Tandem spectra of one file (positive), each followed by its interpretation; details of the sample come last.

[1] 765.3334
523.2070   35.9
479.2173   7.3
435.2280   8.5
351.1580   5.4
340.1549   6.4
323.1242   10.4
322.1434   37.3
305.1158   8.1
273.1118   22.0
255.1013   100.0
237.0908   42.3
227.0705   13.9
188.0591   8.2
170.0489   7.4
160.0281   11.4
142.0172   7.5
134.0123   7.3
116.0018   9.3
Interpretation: Unassigned. Retention 104 s.

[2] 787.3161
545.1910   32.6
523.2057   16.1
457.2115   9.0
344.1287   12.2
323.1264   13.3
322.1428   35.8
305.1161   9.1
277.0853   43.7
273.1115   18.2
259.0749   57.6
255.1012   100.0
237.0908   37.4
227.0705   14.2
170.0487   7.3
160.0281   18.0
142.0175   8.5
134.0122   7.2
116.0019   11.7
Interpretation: No annotation. Retention 103 s.

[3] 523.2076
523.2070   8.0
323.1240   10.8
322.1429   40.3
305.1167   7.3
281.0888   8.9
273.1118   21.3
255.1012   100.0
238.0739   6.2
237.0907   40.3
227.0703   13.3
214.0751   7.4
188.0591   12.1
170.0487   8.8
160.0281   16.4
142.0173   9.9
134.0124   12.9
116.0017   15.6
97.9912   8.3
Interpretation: No annotation. Retention 103 s.

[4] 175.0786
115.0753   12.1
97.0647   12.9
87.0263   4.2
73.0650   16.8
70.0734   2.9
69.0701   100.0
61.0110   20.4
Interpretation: Ion formula C8H15O2S+; adduct and structure open. Estimated probability 0.94. Retention 100 s.
Annotated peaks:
- 61.0110 C2H5S+ loss of C6H10O2
- 69.0701 C5H9+ loss of C3H6O2S
- 73.0650 C4H9O+ loss of C4H6OS
- 87.0263 C4H7S+ loss of C4H8O2
- 97.0647 C6H9O+ loss of C2H6OS
- 115.0753 C6H11O2+ loss of C2H4S

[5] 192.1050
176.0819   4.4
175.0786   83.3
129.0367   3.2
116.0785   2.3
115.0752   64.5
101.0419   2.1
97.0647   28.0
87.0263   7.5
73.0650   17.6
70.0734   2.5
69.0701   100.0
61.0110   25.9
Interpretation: Ion formula C8H18NO2S+; adduct and structure open. Estimated probability 1.00. Retention 99 s.
Annotated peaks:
- 61.0110 C2H5S+ loss of C6H13NO2
- 69.0701 C5H9+ loss of C3H9NO2S
- 73.0650 C4H9O+ loss of C4H9NOS
- 87.0263 C4H7S+ loss of C4H11NO2
- 97.0647 C6H9O+ loss of C2H9NOS
- 115.0752 C6H11O2+ loss of C2H7NS
- 175.0786 C8H15O2S+ loss of NH3

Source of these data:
Source: Homo sapiens
Mass spectrometer: Q Exactive
Preparation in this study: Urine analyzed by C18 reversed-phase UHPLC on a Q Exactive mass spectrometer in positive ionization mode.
Clinical group: type 1 diabetes
Method: C18 RP-UHPLC positive mode, Q Exactive
Material: urine
Data set: SEED Grants - - Urine
Repository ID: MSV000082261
